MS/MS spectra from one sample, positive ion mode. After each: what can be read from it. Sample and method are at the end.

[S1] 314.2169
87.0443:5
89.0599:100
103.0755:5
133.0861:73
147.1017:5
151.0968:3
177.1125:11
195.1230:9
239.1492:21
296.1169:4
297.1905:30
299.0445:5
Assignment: Fragment formulas: 133.0861 C6H13O3+, 89.0599 C4H9O2+. Likely formula C13H28O7 ([M+NH4]+, ion C13H32NO7+). It comes off at 3.4 min.
Ranked candidates for C13H28O7 [M+NH4]+: hexaethylene glycol monomethyl ether, COCCOCCOCCOCCOCCOCCO: 0.30 | OCCCOCCOCCOCCOCCOCCO: 0.25 | CC(O)COCCOCCOCCOCCOCCO: 0.07 | other: 0.38

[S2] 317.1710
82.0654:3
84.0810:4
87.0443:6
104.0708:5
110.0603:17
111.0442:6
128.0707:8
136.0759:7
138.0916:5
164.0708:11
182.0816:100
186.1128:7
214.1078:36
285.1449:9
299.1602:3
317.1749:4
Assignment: Likely formula C14H24N2O6 ([M+H]+, ion C14H25N2O6+). It comes off at 3.6 min.
Ranked candidates for C14H24N2O6 [M+H]+: 4-{5-[(3-carboxypropyl)carbamoyl]pentanamido}butanoic acid, O=C(O)CCCNC(=O)CCCCC(=O)NCCCC(=O)O: 0.19 | COC(=O)CCNC(=O)CCCCC(=O)NCCC(=O)OC (in silico): 0.15 | other: 0.66

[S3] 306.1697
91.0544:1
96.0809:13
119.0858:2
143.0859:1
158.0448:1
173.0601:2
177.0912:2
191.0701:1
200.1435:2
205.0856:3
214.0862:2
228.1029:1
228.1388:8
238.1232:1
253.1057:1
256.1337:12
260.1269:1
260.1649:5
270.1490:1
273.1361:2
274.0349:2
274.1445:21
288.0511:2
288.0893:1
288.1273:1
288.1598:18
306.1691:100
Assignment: Likely formula C17H23NO4 ([M+H]+, ion C17H24NO4+). It comes off at 3.7 min.

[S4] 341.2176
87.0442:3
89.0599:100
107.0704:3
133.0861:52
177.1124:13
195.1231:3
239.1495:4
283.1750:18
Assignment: Likely formula C15H32O8 ([M+H]+, ion C15H33O8+). It comes off at 3.7 min.
Ranked candidates for C15H32O8 [M+H]+: CC(O)COCCOCCOCCOCCOCCOCCO: 0.26 | COCCOCCOCCOCCOCCOCCOCCO: 0.21 | OCCCOCCOCCOCCOCCOCCOCCO: 0.10 | CC(CO)OCCOCCOCCOCCOCCOCCO (in silico): 0.08 | other: 0.35

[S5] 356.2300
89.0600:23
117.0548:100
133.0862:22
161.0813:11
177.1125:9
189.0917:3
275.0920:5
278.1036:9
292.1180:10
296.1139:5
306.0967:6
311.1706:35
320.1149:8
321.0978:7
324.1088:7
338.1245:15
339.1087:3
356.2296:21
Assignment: Likely formula C15H30O8 ([M+NH4]+, ion C15H34NO8+). It comes off at 3.7 min.

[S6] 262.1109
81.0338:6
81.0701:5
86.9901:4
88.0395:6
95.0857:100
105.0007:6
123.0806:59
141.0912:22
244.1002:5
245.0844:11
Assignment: The ion is C11H20NO4S+. Likely class: Carboxylic acids and derivatives. It comes off at 3.7 min.

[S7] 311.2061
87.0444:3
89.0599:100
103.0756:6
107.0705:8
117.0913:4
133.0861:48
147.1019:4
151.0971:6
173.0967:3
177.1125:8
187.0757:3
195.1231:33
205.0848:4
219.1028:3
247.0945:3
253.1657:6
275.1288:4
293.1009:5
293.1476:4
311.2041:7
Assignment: Likely formula C14H30O7 ([M+H]+, ion C14H31O7+). It comes off at 3.9 min.

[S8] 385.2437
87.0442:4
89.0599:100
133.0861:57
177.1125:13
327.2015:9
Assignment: Likely formula C17H36O9 ([M+H]+, ion C17H37O9+). Likely class: Organooxygen compounds. It comes off at 4.0 min.
Ranked candidates for C17H36O9 [M+H]+: COCCOCCOCCOCCOCCOCCOCCOCCO: 0.15 | CC(CO)OCCOCCOCCOCCOCCOCCOCCO (in silico): 0.08 | CC(O)COCCOCCOCCOCCOCCOCCOCCO: 0.05 | OCCCOCCOCCOCCOCCOCCOCCOCCO (in silico): 0.03 | other: 0.69

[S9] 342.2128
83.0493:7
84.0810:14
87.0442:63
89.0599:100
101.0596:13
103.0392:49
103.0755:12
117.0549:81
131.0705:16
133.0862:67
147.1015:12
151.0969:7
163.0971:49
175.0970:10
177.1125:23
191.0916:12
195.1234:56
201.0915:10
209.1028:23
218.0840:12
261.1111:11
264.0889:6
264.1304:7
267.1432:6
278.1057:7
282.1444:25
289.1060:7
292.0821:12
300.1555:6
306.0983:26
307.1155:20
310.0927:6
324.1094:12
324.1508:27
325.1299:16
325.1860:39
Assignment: Likely formula C14H28O8 ([M+NH4]+, ion C14H32NO8+). It comes off at 4.1 min.

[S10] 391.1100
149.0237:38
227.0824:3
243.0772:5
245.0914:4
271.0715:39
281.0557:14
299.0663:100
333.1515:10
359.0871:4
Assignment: Ion C20H18F3N2OS+; neutral C20H17F3N2OS, RDBE 12; structure open. It comes off at 4.1 min.

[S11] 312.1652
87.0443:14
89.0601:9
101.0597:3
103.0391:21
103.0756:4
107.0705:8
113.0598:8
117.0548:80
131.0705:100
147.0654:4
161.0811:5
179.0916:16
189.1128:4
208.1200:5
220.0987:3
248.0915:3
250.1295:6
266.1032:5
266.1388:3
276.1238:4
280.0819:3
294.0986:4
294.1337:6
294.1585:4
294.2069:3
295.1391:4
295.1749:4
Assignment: Ion formula probably C12H26NO8+. Another ion of the same compound would help confirm this. It comes off at 4.1 min.

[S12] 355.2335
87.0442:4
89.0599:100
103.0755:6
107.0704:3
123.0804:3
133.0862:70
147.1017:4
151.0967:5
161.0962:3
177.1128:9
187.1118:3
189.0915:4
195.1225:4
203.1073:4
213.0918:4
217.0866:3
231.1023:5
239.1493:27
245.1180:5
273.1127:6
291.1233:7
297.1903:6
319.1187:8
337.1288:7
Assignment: Assigned ions: 239.1493 C10H23O6+, 177.1128 C8H17O4+, 133.0862 C6H13O3+, 89.0599 C4H9O2+. Likely formula C16H34O8 ([M+H]+, ion C16H35O8+). Likely class: Organooxygen compounds. It comes off at 4.2 min.

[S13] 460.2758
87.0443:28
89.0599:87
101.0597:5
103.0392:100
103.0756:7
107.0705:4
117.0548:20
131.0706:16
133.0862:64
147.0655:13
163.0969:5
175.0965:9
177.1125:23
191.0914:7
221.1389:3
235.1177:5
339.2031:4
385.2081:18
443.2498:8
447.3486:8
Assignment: Likely formula C19H38O11 ([M+NH4]+, ion C19H42NO11+). Likely class: Carboxylic acids and derivatives. It comes off at 4.3 min.
Ranked candidates for C19H38O11 [M+NH4]+: O=C(O)CCOCCOCCOCCOCCOCCOCCOCCOCCO: 0.11 | COC(=O)COCCOCCOCCOCCOCCOCCOCCOCCO: 0.09 | other: 0.80

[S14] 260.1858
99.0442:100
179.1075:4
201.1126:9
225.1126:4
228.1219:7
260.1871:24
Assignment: Fragment formulas: 201.1126 C10H17O4+, 99.0442 C5H7O2+. The ion is C13H26NO4+. It comes off at 4.4 min.
Ranked candidates for C13H26NO4 [M]+: [4-carboxy-3-(3-methylbutanoyloxy)butyl]-trimethylazanium, CC(C)CC(=O)OC(CC[N+](C)(C)C)CC(=O)O: 0.08 | (4-carboxy-3-pentanoyloxybutyl)-trimethylazanium, CCCCC(=O)OC(CC[N+](C)(C)C)CC(=O)O: 0.05 | other: 0.87

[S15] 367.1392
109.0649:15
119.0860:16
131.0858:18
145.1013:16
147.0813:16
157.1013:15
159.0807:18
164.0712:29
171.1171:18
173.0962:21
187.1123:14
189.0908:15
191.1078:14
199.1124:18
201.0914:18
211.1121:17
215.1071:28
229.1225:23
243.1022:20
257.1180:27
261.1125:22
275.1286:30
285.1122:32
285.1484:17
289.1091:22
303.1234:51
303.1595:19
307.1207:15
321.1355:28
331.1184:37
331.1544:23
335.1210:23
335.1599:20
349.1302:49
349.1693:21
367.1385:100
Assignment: Likely formula C18H22O8 ([M+H]+, ion C18H23O8+). It comes off at 4.4 min.

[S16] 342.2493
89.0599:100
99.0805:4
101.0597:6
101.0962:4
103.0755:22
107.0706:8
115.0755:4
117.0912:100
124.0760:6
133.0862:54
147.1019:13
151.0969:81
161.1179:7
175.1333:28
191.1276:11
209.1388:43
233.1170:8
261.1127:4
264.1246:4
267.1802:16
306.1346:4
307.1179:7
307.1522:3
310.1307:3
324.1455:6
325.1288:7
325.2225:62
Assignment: Likely formula C15H32O7 ([M+NH4]+, ion C15H36NO7+). It comes off at 4.5 min.
Ranked candidates for C15H32O7 [M+NH4]+: OCCCOCCCOCCCOCCOCCOCCO (in silico): 0.06 | CC(O)COC(C)COC(C)COCCOCCOCCO (in silico): 0.04 | CC(CO)OCC(C)OCC(C)OCCOCCOCCO (in silico): 0.04 | other: 0.86

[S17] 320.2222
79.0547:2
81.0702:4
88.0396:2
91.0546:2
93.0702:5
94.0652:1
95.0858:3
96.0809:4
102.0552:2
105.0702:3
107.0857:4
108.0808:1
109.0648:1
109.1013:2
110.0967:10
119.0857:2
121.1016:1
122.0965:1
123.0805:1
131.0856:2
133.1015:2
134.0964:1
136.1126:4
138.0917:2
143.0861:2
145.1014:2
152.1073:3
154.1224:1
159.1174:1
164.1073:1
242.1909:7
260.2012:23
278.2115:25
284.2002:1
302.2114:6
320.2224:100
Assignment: Main product ions: 278.2115 C17H28NO2+, 260.2012 C17H26NO+, 242.1909 C17H24N+, 110.0967 C7H12N+. The ion is C19H30NO3+. It comes off at 4.6 min.

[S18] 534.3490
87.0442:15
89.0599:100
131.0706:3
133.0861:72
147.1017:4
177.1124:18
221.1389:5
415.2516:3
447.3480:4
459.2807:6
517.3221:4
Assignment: Likely formula C23H48O12 ([M+NH4]+, ion C23H52NO12+). Likely class: Organooxygen compounds. It comes off at 4.6 min.
Ranked candidates for C23H48O12 [M+NH4]+: CC(O)COCCOCCOCCOCCOCCOCCOCCOCCOCCOCCO: 0.30 | COCCOCCOCCOCCOCCOCCOCCOCCOCCOCCOCCO: 0.28 | OCCCOCCOCCOCCOCCOCCOCCOCCOCCOCCOCCO: 0.12 | CC(CO)OCCOCCOCCOCCOCCOCCOCCOCCOCCOCCO (in silico): 0.03 | other: 0.27

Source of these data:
Organism: Pseudo-nitzschia delicatissima
MS platform: Q-Exactive
This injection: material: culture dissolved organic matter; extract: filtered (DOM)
Study: Pseudonitzschia Metabolomes
